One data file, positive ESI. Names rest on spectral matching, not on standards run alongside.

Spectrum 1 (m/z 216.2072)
216.2072   46 precursor
200.1844   4
199.1804   36 C11H23N2O+ (loss of NH3)
170.0809   5
158.0810   6
157.0969   5
145.1336   12 C7H17N2O+ (loss of C4H9N)
142.1229   9 C8H16NO+ (loss of C3H10N2)
129.1103   5
128.1070   100 C7H14NO+ (loss of C4H12N2)
128.0817   5
116.0706   7
112.0757   3
100.0757   4 C5H10NO+
95.0605   7 C5H7N2+
84.0810   12 C5H10N+
72.0811   77 C4H10N+
70.0654   7 C4H8N+
Annotation: C11H26N3O+; most likely C11H25N3O as [M+H]+. No structure assigned. Likely class: Carboximidic acids and derivatives. Confidence 0.97. It comes off at 0.3 min.
Candidates for C11H25N3O [M+H]+, with the chance of each: CCCC(=O)NCCCNCCCCN (in silico), p=0.11; N-[3-(4-aminobutylamino)propyl]-2-methylpropanamide, CC(C)C(=O)NCCCNCCCCN (in silico), p=0.04; other, p=0.85

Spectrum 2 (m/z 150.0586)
150.0554   79
133.0318   66 C5H9O2S+ (loss of NH3)
131.9300   15
122.0602   23
106.0651   10
104.0529   100 C4H10NS+ (loss of CH2O2)
102.0550   25 C4H8NO2+ (loss of CH4S)
94.0652   27
90.9033   34
87.0266   16 C4H7S+ (loss of CH5NO2)
85.0478   15
84.0444   13 C4H6NO+ (loss of CH6OS)
74.0602   8 C3H8NO+ (loss of C2H4OS)
72.0446   9
67.0546   8
61.0111   40 C2H5S+ (loss of C3H7NO2)
56.9653   8
56.0500   100 C3H6N+ (loss of C2H6O2S)
Annotation: Tentative: Methionine (C5H11NO2S, [M+H]+), CSCCC(N)C(=O)O, or a close isomer. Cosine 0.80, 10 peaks. It comes off at 0.3 min.

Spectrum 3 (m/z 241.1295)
241.1290   100 precursor
224.1032   13 C10H14N3O3+ (loss of NH3)
197.1400   9 C9H17N4O+ (loss of CO2)
195.1126   9
181.0965   4
180.1133   10 C9H14N3O+ (loss of CH3NO2)
170.0922   56 C7H12N3O2+ (loss of C3H5NO)
168.1131   4 C8H14N3O+ (loss of C2H3NO2)
153.0656   19 C7H9N2O2+ (loss of C3H8N2O)
150.1029   9 C8H12N3+ (loss of C2H5NO3)
126.1026   31 C6H12N3+
124.0869   11 C6H10N3+
109.0760   72 C6H9N2+
97.0758   4 C5H9N2+
96.0683   5
84.0809   12
84.0446   10
70.0653   4
Annotation: Level 2: Anserine | C10H16N4O3 | [M+H]+ | C(c1cncn1C)C(N=C(O)CCN)C(=O)O. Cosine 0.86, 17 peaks. It comes off at 0.3 min.

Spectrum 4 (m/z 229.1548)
229.1548   100 precursor
211.1077   2
183.1127   4 C9H15N2O2+ (loss of C2H6O)
170.0813   3 C8H12NO3+ (loss of C3H9N)
142.1227   4 C8H16NO+ (loss of C3H5NO2)
142.0863   18 C7H12NO2+ (loss of C4H9NO)
127.0326   3
124.0757   3 C7H10NO+
118.0864   2 C5H12NO2+
114.0550   2 C5H8NO2+
100.0757   15 C5H10NO+
86.0967   2 C5H12N+
84.0809   3 C5H10N+
84.0445   4 C4H6NO+
72.0810   6 C4H10N+
70.0655   10 C4H8N+
60.0813   5 C3H10N+
58.0656   2 C3H8N+
Annotation: Ion formula C11H21N2O3+; adduct and structure open. Likely class: Carboxylic acids and derivatives. Confidence 1.00. It comes off at 0.3 min.

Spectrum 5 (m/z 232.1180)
232.1187   92 precursor
215.1122   12
214.1064   54
196.0964   37 C10H14NO3+ (loss of 2 H2O)
186.1126   100 C9H16NO3+ (loss of CH2O2)
168.1022   48 C9H14NO2+ (loss of CH2O2 + H2O)
150.0913   15 C9H12NO+ (loss of CH6O4)
131.0578   18
114.0550   17 C5H8NO2+
101.0598   18 C5H9O2+
100.0755   21 C5H10NO+
86.0965   54 C5H12N+
84.0809   28 C5H10N+
84.0447   13 C4H6NO+
72.0810   35 C4H10N+
70.0655   27 C4H8N+
60.0560   13
55.0547   14 C4H7+
Annotation: Ion formula C10H18NO5+; adduct and structure open. Likely class: Carboxylic acids and derivatives. Confidence 0.99. It comes off at 0.4 min.
Candidates, with the chance of each: CC(C)C(NCC(=O)C(O)C(O)CO)C(=O)O as [M+H-H2O]+, p=0.08; CC(C)C(C(=O)O)N1CC(O)CC1C(=O)O as [M+H]+, p=0.05; other, p=0.87

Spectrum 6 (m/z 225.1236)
225.1235   100 precursor
202.9754   1
181.1332   2 C10H17N2O+ (loss of CO2)
179.1177   16 C10H15N2O+ (loss of CH2O2)
163.0868   1 C9H11N2O+ (loss of C2H6O2)
156.0768   2
153.1026   2 C8H13N2O+ (loss of C3H4O2)
139.0504   1 C6H7N2O2+ (loss of C5H10O)
137.1072   1 C8H13N2+ (loss of C3H4O3)
136.0999   1
135.0916   4 C8H11N2+ (loss of C3H6O3)
126.0549   4 C6H8NO2+ (loss of C5H9NO)
123.0916   14 C7H11N2+
110.0711   4
109.0762   7 C6H9N2+
108.0444   1 C6H6NO+
101.0596   2 C5H9O2+
84.0809   4 C5H10N+
Annotation: C11H17N2O3+; most likely C11H16N2O3 as [M+H]+. No structure assigned. Confidence 0.72. It comes off at 0.4 min.

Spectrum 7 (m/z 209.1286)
209.1285   100 precursor
191.0452   5
179.1404   3
151.0863   3
150.0922   4 C9H12NO+ (loss of C2H5NO)
149.1083   8 C9H13N2+ (loss of C2H4O2)
137.1073   4 C8H13N2+ (loss of C3H4O2)
136.0874   3
125.0349   4 C5H5N2O2+ (loss of C6H12)
123.0916   68 C7H11N2+ (loss of C4H6O2)
110.0715   5
110.0603   5 C6H8NO+ (loss of C5H9NO)
109.0761   57 C6H9N2+
101.0597   50 C5H9O2+
87.0441   89 C4H7O2+
84.0811   3
83.0492   10 C5H7O+
55.0547   29 C4H7+
Annotation: Ion formula C11H17N2O2+; adduct and structure open. Confidence 0.97. It comes off at 0.4 min.

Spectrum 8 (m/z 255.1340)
255.1338   100 precursor
209.1289   5 C11H17N2O2+ (loss of CH2O2)
209.0912   3 C10H13N2O3+ (loss of C2H6O)
208.0607   5
195.1127   14 C10H15N2O2+ (loss of C2H4O2)
156.0779   3
151.0869   4 C8H11N2O+
139.0504   24 C6H7N2O2+
126.0220   3
123.0919   46 C7H11N2+
123.0542   3
121.0399   3 C6H5N2O+
110.0709   4
109.0755   2 C6H9N2+
87.0439   3 C4H7O2+
84.0811   3 C5H10N+
75.0311   2
70.0655   3 C4H8N+
Annotation: Best ion formula, uncertain: C12H19N2O4+. Confidence 0.84. It comes off at 0.4 min.

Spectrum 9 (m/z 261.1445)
261.1449   4 precursor
244.1186   8
216.1236   11
198.1123   3
148.0604   18 C5H10NO4+
147.1131   9 C6H15N2O2+
130.0865   13 C6H12NO2+
130.0499   4 C5H8NO3+
129.1020   15 C6H13N2O+
128.0706   3
118.0864   3 C5H12NO2+
102.0553   3 C4H8NO2+
101.0598   4
86.0965   100 C5H12N+
85.0843   4
85.0285   14 C4H5O2+
84.0809   52 C5H10N+
84.0444   4 C4H6NO+
Annotation: Tentative: Leu-Glu (C11H20N2O5, [M+H]+), CC(C)CC(N)C(=O)NC(CCC(=O)O)C(=O)O, or a close isomer. Compound class: Organic acids and derivatives > Carboxylic acids and derivatives. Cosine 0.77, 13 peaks. It comes off at 0.4 min.

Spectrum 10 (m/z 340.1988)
340.1961   23 precursor
278.0674   5
269.1607   13 C12H21N4O3+ (loss of C3H5NO)
251.1503   9 C12H19N4O2+ (loss of C3H7NO2)
209.1034   87 C9H13N4O2+
192.0760   42 C9H10N3O2+
181.1087   40 C8H13N4O+
176.2123   5
167.1190   6 C9H15N2O+
166.0615   22 C7H8N3O2+
164.0822   9 C8H10N3O+
160.0753   7 C10H10NO+
156.0767   6 C6H10N3O2+
136.0869   24 C7H10N3+
110.0714   100 C5H8N3+
84.0810   11 C5H10N+
70.0655   7 C4H8N+
61.0345   5
Annotation: C15H26N5O4+; most likely C15H25N5O4 as [M+H]+. No structure assigned. Likely class: Polypeptides. Confidence 0.98. It comes off at 0.4 min.
Candidates for C15H25N5O4 [M+H]+, with the chance of each: CCC(C)C(NC(=O)C(Cc1cnc[nH]1)NC(=O)C(C)N)C(=O)O, p=0.14; CC(C)CC(NC(=O)C(Cc1cnc[nH]1)NC(=O)C(C)N)C(=O)O, p=0.13; other, p=0.73

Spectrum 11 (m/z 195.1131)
195.1117   100 precursor
172.9528   4
168.1022   9 C9H14NO2+ (loss of HCN)
154.9422   3
151.1230   31 C9H15N2+ (loss of CO2)
136.0476   13
135.0918   16 C8H11N2+ (loss of C2H4O2)
135.0440   60 C8H7O2+ (loss of C2H8N2)
123.0917   32 C7H11N2+ (loss of C3H4O2)
109.0761   6 C6H9N2+ (loss of C4H6O2)
107.0492   5 C7H7O+ (loss of C3H8N2O)
101.0597   22 C5H9O2+ (loss of C5H6N2)
96.0444   40 C5H6NO+ (loss of C5H9NO)
87.0442   3 C4H7O2+
84.0810   4 C5H10N+
83.0495   4 C5H7O+
58.0656   24 C3H8N+
55.0548   11 C4H7+
Annotation: Ion formula C10H15N2O2+; adduct and structure open. Confidence 0.99. It comes off at 0.4 min.

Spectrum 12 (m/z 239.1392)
239.1384   100 precursor
220.0969   3
193.0975   3 C10H13N2O2+ (loss of C2H6O)
182.0804   5 C9H12NO3+ (loss of C3H7N)
179.1548   3
165.0544   3 C9H9O3+ (loss of C3H10N2)
154.0609   4
150.0549   3 C8H8NO2+ (loss of C4H11NO)
136.0757   11 C8H10NO+
123.0917   41 C7H11N2+
110.0716   3
108.0555   4
102.0913   30 C5H12NO+
101.1074   3 C5H13N2+
84.9600   3
84.0810   8 C5H10N+
72.0809   3 C4H10N+
58.0657   19 C3H8N+
Annotation: Ion formula C12H19N2O3+; adduct and structure open. Confidence 0.98. It comes off at 0.4 min.

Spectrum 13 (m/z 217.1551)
217.1554   4 precursor
200.1279   16 C10H18NO3+ (loss of NH3)
175.1467   2
158.0814   3
154.1235   9 C9H16NO+ (loss of CH5NO2)
147.1138   2
130.0868   8 C6H12NO2+ (loss of C4H9NO)
129.1025   8 C6H13N2O+ (loss of C4H8O2)
128.1074   12 C7H14NO+ (loss of C3H7NO2)
118.0864   7 C5H12NO2+ (loss of C5H9NO)
102.0552   2
85.0288   3
84.9603   3
84.0810   26 C5H10N+
73.0845   2
72.0811   100 C4H10N+
70.0656   3
55.0547   3
Annotation: C10H21N2O3+; most likely C10H20N2O3 as [M+H]+. No structure assigned. Likely class: Carboxylic acids and derivatives. Confidence 0.97. It comes off at 0.4 min.

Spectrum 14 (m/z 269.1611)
252.1231   3
251.1507   16 C12H19N4O2+ (loss of H2O)
223.1552   5 C11H19N4O+ (loss of CH2O2)
182.0820   7
169.0978   7
165.0547   3
158.8757   3
157.0614   3
156.0775   16 C6H10N3O2+
152.0707   6
139.0503   5
138.0662   4 C6H8N3O+
123.0918   12
110.0713   100 C5H8N3+
101.0600   4
70.0655   6 C4H8N+
69.0451   3
60.0451   6
Annotation: Tentative: Histidinyl-Isoleucine (C12H20N4O3, [M+H]+), N(C(=O)C(N)Cc1c[nH]cn1)C(C(=O)O)C(C)CC, or a close isomer. The isomer Histidinyl-Leucine (CC(C)CC(NC(=O)C(N)Cc1c[nH]cn1)C(=O)O) fits about as well. Compound class: Organic acids and derivatives / Carboxylic acids and derivatives. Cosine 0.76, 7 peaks. It comes off at 0.5 min.

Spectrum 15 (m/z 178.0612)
178.0612   23 precursor
161.0549   6
160.0758   7
160.0506   100 C8H6N3O+ (loss of H2O)
132.0812   3
119.0493   7
91.0543   3
Annotation: C8H8N3O2+; most likely C8H7N3O2 as [M+H]+. No structure assigned. Confidence 0.76. It comes off at 0.5 min.

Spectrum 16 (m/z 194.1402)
194.1401   25 precursor
177.1135   4
136.0952   5
135.0917   100 C8H11N2+ (loss of CH5N3)
135.0443   18
58.0656   4 C3H8N+
Annotation: C9H16N5+; most likely C9H15N5 as [M+H]+. No structure assigned. Confidence 0.92. It comes off at 0.5 min.

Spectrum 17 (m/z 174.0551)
174.0552   53 precursor
157.2007   3
151.9384   5
150.0145   5
148.8116   4
147.0625   5
146.0600   100 C9H8NO+ (loss of CO)
54.0264   2
Annotation: Ion formula C10H8NO2+; adduct and structure open. Confidence 1.00. It comes off at 1.3 min.
Candidates, with the chance of each: (2-oxo-2,3-dihydro-1H-indol-3-yl)acetic acid, O=C(O)CC1C(O)=Nc2ccccc21 as [M+H-H2O]+, p=0.26; N-Phenylmaleimide, O=C1C=CC(=O)N1c1ccccc1 as [M+H]+, p=0.04; other, p=0.70

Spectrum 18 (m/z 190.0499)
190.0492   33 precursor
162.0549   100 C9H8NO2+ (loss of CO)
147.0187   5
88.0806   5
72.0922   4
72.0540   5
66.0393   4
Annotation: C10H8NO3+; most likely C10H7NO3 as [M+H]+. No structure assigned. Confidence 0.96. It comes off at 1.6 min.
Candidates for C10H7NO3 [M+H]+, with the chance of each: Kynurenic acid, O=C(O)c1cc(=O)c2ccccc2[nH]1, p=0.49; (8-hydroxyquinolin-2-yl) formate, O=COc1ccc2cccc(O)c2n1, p=0.05; 4-acetyl-1,3-benzoxazole-2-carbaldehyde, CC(=O)c1cccc2oc(C=O)nc12, p=0.04; other, p=0.42

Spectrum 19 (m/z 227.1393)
204.2340   6
157.0608   100 C6H9N2O3+ (loss of C5H10)
129.0659   7 C5H9N2O2+ (loss of C6H10O)
114.0550   6 C5H8NO2+
97.0285   20 C5H5O2+
90.9766   12
73.9817   5
69.0337   6 C4H5O+
68.8819   4
56.0392   5
Annotation: C11H19N2O3+; most likely C11H18N2O3 as [M+H]+. No structure assigned. Likely class: Azolidines. Confidence 0.98. It comes off at 1.9 min.
Candidates for C11H18N2O3 [M+H]+, with the chance of each: pentobarbital, CCCC(C)C1(CC)C(=O)NC(=O)NC1=O, p=0.30; 5-ethyl-5-pentan-3-yl-1,3-diazinane-2,4,6-trione, CCC(CC)C1(CC)C(=O)NC(=O)NC1=O, p=0.07; Amobarbital, CCC1(CCC(C)C)C(=O)N=C(O)NC1=O, p=0.04; 5-ethyl-5-(2-methylbutan-2-yl)-1,3-diazinane-2,4,6-trione, CCC(C)(C)C1(CC)C(=O)NC(=O)NC1=O, p=0.03; other, p=0.56

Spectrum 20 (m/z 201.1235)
177.9566   4
173.1290   8 C8H17N2O2+ (loss of CO)
160.0882   4
138.0919   12 C8H12NO+ (loss of CH5NO2)
129.1451   4
128.1071   29 C7H14NO+ (loss of C2H3NO2)
99.1266   3
86.0963   9 C5H12N+
74.0605   17 C3H8NO+
72.0811   100 C4H10N+
63.0853   4
Annotation: Ion formula C9H17N2O3+; adduct and structure open. Likely class: Carboxylic acids and derivatives. Confidence 1.00. It comes off at 2.4 min.
Candidates for C9H16N2O3 [M+H]+, with the chance of each: 3-[(1R)-1-hydroxyethyl]-6-propan-2-ylpiperazine-2,5-dione, CC(C)C1NC(=O)C(C(C)O)NC1=O, p=0.18; other, p=0.82

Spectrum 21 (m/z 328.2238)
245.1651   6 C15H21N2O+ (loss of CH9NO3)
229.1544   6 C11H21N2O3+ (loss of C5H9NO)
197.1291   12 C10H17N2O2+
169.1335   45 C9H17N2O+
136.0756   100 C8H10NO+
134.9295   5
120.0815   7 C8H10N+
110.9483   5
91.9242   5
89.8968   5
86.0961   5 C5H12N+
72.0810   8 C4H10N+
71.0687   5
70.0655   66 C4H8N+
Annotation: C16H30N3O4+; most likely C16H29N3O4 as [M+H]+. No structure assigned. Confidence 0.97. It comes off at 2.4 min.
Candidates for C16H29N3O4 [M+H]+, with the chance of each: Pro-Val-Ile, CCC(C)C(NC(=O)C(NC(=O)C1CCCN1)C(C)C)C(=O)O, p=0.08; Diprotin B, CC(C)CC(NC(=O)C1CCCN1C(=O)C(N)C(C)C)C(=O)O, p=0.05; other, p=0.87

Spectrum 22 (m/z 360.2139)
262.9890   10
243.1351   15
229.1193   29 C10H17N2O4+
201.1235   62 C9H17N2O3+
197.1290   9 C10H17N2O2+
102.0551   16 C4H8NO2+
86.0966   15 C5H12N+
84.0445   8 C4H6NO+
75.9191   6
72.0811   100 C4H10N+
Annotation: C16H30N3O6+; most likely C16H29N3O6 as [M+H]+. No structure assigned. Confidence 0.98. It comes off at 2.4 min.

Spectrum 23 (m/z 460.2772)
298.3080   5
287.2850   6
260.1606   38 C11H22N3O4+
243.1349   6 C11H19N2O4+
201.1229   39 C9H17N2O3+
173.1286   85 C8H17N2O2+
147.0766   100 C5H11N2O3+
130.0501   31 C5H8NO3+
86.0965   89 C5H12N+
84.0810   5 C5H10N+
84.0444   6 C4H6NO+
72.0812   7 C4H10N+
70.0654   6 C4H8N+
56.9306   5
Annotation: C20H38N5O7+; most likely C20H37N5O7 as [M+H]+. No structure assigned. Confidence 1.00. It comes off at 2.4 min.

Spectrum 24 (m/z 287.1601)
287.1613   49 precursor
277.8799   3
269.1497   13 C13H21N2O4+ (loss of H2O)
251.1390   17 C13H19N2O3+ (loss of 2 H2O)
209.1173   5 C12H17O3+ (loss of CH6N2O2)
139.1129   3
92.0246   3
85.0397   100 C3H5N2O+
61.0401   4
Annotation: C13H23N2O5+; most likely C13H22N2O5 as [M+H]+. No structure assigned. Confidence 0.83. It comes off at 2.6 min.
Candidates for C13H22N2O5 [M+H]+, with the chance of each: O=C(O)CCCCCCCC(C(=O)O)C1CNC(=O)N1 (in silico), p=0.13; other, p=0.87

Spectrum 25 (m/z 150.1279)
150.1277   100 precursor
135.1042   2 C9H13N+•
133.1012   1 C10H13+ (loss of NH3)
131.9301   1
121.1011   5 C9H13+ (loss of CH3N)
121.0887   2 C8H11N+•
109.1005   2 C8H13+ (loss of C2H3N)
107.0854   7 C8H11+ (loss of C2H5N)
107.0492   1
104.0524   2
95.0491   7
93.0699   11 C7H9+ (loss of C3H7N)
90.9034   1
81.0699   7 C6H9+ (loss of C4H7N)
79.0543   5 C6H7+ (loss of C4H9N)
69.0701   1 C5H9+ (loss of C5H7N)
67.0545   3 C5H7+ (loss of C5H9N)
56.0501   2 C3H6N+ (loss of C7H10)
Annotation: Ion formula C10H16N+; adduct and structure open. Confidence 0.99. It comes off at 2.7 min.

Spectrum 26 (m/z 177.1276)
177.1264   44 precursor
159.1170   12 C12H15+ (loss of H2O)
149.1325   13 C11H17+ (loss of CO)
135.1167   30 C10H15+ (loss of C2H2O)
134.0963   7
133.1009   24 C10H13+ (loss of C2H4O)
132.0805   14
121.1011   100 C9H13+ (loss of C3H4O)
119.0491   9 C8H7O+ (loss of C4H10)
109.1014   12 C8H13+ (loss of C4H4O)
107.0855   56 C8H11+ (loss of C4H6O)
95.0854   35 C7H11+ (loss of C5H6O)
93.0698   24 C7H9+ (loss of C5H8O)
91.0543   14 C7H7+ (loss of C5H10O)
83.0855   11 C6H11+ (loss of C6H6O)
81.0700   15 C6H9+ (loss of C6H8O)
79.0544   8 C6H7+ (loss of C6H10O)
69.0702   16 C5H9+
Annotation: Ion formula C12H17O+; adduct and structure open. Confidence 1.00. It comes off at 2.7 min.

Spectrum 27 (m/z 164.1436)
164.1434   100 precursor
145.1010   3
137.0959   2
136.1200   2
136.0756   3
135.1169   10 C10H15+ (loss of CH3N)
122.0600   1
121.1014   2 C9H13+ (loss of C2H5N)
119.0856   28 C9H11+ (loss of C2H7N)
117.0698   1
109.0641   1
107.0853   2 C8H11+ (loss of C3H7N)
105.0701   1 C8H9+ (loss of C3H9N)
100.0240   3
93.0698   6 C7H9+ (loss of C4H9N)
91.0542   7 C7H7+ (loss of C4H11N)
90.0184   1
79.0543   6 C6H7+ (loss of C5H11N)
Annotation: Ion formula C11H18N+; adduct and structure open. Confidence 1.00. It comes off at 2.7 min.

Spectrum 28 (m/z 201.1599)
173.1285   59 C8H17N2O2+ (loss of C2H4)
156.1383   20 C9H18NO+ (loss of CH3NO)
128.1071   8 C7H14NO+ (loss of C3H7NO)
87.0554   31 C3H7N2O+
86.0965   100 C5H12N+
84.8835   4
75.1002   5
60.0449   23 C2H6NO+
Annotation: Ion formula C10H21N2O2+; adduct and structure open. Likely class: Carboxylic acids and derivatives. Confidence 0.92. It comes off at 2.8 min.
Candidates for C10H20N2O2 [M+H]+, with the chance of each: 2-amino-N-butanoyl-4-methylpentanamide, CCCC(=O)NC(=O)C(N)CC(C)C, p=0.24; other, p=0.76

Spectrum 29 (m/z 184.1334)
162.0073   5
157.1341   5
146.1547   4
143.9969   6
101.8761   4
86.0966   100 C5H12N+ (loss of C5H6O2)
84.9596   29
72.0810   6 C4H10N+
69.0702   16 C5H9+
60.9581   4
57.0704   4 C4H9+
Annotation: Ion formula C10H18NO2+; adduct and structure open. Confidence 1.00. It comes off at 2.8 min.

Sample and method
Organism: Rattus norvegicus
MS platform: Q Exactive
Preparation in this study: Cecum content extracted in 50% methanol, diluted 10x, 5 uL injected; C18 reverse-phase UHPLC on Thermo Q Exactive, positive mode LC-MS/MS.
This injection: material: cecum; setting: site NY; method: C18 reverse phase, positive mode, Q Exactive; extract: 50% MeOH
Data set: CMI - SEED - Cecum Metabolomics
MassIVE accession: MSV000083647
